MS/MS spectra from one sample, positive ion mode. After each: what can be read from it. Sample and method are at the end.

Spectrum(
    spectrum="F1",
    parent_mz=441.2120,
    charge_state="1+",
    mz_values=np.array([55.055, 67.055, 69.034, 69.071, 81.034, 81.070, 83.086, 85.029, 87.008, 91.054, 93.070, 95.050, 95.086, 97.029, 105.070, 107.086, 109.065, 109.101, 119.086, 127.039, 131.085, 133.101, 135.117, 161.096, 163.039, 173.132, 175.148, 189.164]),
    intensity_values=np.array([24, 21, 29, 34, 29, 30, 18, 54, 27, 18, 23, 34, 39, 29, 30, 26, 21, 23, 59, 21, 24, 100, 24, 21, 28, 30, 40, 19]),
    ion=["C4H7+", "C5H7+", "C4H5O+", "C5H9+", "C5H5O+", "C6H9+", "C6H11+", "C4H5O2+", "C3H3O3+", "C7H7+", "C7H9+", "C6H7O+", "C7H11+", "C5H5O2+", "C8H9+", "C8H11+", "C7H9O+", "C8H13+", "C9H11+", "C6H7O3+", "C10H11+", "C10H13+", "C10H15+", "C11H13O+", "C9H7O3+", "C13H17+", "C13H19+", "C14H21+"]
)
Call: C22H33O9+; most likely C22H32O9 as [M+H]+. No structure assigned. (p = 0.79). Energy setting: 27.5.

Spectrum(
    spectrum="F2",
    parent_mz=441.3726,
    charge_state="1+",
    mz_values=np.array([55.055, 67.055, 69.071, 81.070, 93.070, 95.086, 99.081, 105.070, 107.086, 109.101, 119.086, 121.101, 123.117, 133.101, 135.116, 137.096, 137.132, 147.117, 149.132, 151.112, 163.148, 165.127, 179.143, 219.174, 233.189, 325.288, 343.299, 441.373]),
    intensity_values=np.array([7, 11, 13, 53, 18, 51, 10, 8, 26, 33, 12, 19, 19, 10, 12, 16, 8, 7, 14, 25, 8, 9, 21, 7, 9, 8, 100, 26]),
    ion=["C4H7+", "C5H7+", "C5H9+", "C6H9+", "C7H9+", "C7H11+", "C6H11O+", "C8H9+", "C8H11+", "C8H13+", "C9H11+", "C9H13+", "C9H15+", "C10H13+", "C10H15+", "C9H13O+", "C10H17+", "C11H15+", "C11H17+", "C10H15O+", "C12H19+", "C11H17O+", "C12H19O+", "C15H23O+", "", "", "C24H39O+ (loss of C6H10O)", "precursor"]
)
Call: Ion formula C30H49O2+; adduct and structure open. (p = 0.99). Energy setting: 27.5.

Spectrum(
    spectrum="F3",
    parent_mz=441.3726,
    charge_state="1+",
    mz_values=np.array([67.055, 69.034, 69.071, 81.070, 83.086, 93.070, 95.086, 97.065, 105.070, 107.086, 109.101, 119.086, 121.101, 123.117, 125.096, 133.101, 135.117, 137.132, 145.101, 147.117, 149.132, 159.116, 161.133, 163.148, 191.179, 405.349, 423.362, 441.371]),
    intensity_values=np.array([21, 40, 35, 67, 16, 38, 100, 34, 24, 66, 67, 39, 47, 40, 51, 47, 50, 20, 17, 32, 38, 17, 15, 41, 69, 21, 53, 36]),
    ion=["C5H7+", "C4H5O+", "C5H9+", "C6H9+", "C6H11+", "C7H9+", "C7H11+", "C6H9O+", "C8H9+", "C8H11+", "C8H13+", "C9H11+", "C9H13+", "C9H15+", "C8H13O+", "C10H13+", "C10H15+", "C10H17+", "C11H13+", "C11H15+", "C11H17+", "C12H15+", "C12H17+", "C12H19+", "C14H23+", "", "C30H47O+ (loss of H2O)", "precursor"]
)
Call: Ion formula C30H49O2+; adduct and structure open. Likely class: Prenol lipids. (p = 1.00). Energy setting: 27.5.

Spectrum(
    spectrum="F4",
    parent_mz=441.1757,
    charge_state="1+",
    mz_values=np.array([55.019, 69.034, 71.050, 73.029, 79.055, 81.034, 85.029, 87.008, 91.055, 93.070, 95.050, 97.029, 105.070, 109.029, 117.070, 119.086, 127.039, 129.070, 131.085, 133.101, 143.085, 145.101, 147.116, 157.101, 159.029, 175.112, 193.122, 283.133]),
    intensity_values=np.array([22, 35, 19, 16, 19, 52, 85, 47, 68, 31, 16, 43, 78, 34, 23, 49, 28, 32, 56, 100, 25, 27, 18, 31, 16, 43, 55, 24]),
    ion=["C3H3O+", "C4H5O+", "C4H7O+", "C3H5O2+", "C6H7+", "C5H5O+", "C4H5O2+", "C3H3O3+", "C7H7+", "C7H9+", "C6H7O+", "C5H5O2+", "C8H9+", "C6H5O2+", "C9H9+", "C9H11+", "C6H7O3+", "C10H9+", "C10H11+", "C10H13+", "C11H11+", "C11H13+", "C11H15+", "C12H13+", "C6H7O5+", "C12H15O+", "C12H17O2+", "C18H19O3+"]
)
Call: Ion formula C21H29O10+; adduct and structure open. (p = 0.95). Energy setting: 27.5.

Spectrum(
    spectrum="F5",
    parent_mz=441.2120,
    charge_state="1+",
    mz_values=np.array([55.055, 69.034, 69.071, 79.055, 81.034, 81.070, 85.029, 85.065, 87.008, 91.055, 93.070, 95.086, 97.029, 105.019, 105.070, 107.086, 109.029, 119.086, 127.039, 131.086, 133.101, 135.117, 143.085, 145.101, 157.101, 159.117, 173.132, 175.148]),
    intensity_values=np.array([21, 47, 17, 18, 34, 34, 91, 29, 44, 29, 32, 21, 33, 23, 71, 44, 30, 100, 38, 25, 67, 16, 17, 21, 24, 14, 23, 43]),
    ion=["C4H7+", "C4H5O+", "C5H9+", "C6H7+", "C5H5O+", "C6H9+", "C4H5O2+", "C5H9O+", "C3H3O3+", "C7H7+", "C7H9+", "C7H11+", "C5H5O2+", "C3H5O4+", "C8H9+", "C8H11+", "C6H5O2+", "C9H11+", "C6H7O3+", "C10H11+", "C10H13+", "C10H15+", "C11H11+", "C11H13+", "C12H13+", "C12H15+", "C13H17+", "C13H19+"]
)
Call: C22H33O9+; most likely C22H32O9 as [M+H]+. No structure assigned. (p = 0.77). Energy setting: 27.5.

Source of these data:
Study organism: Alsophila spinulosa
Instrument: Q Exactive
Data set: Reference metabolome of Alsophila spinulosa, several tissues, redundant spectra removed
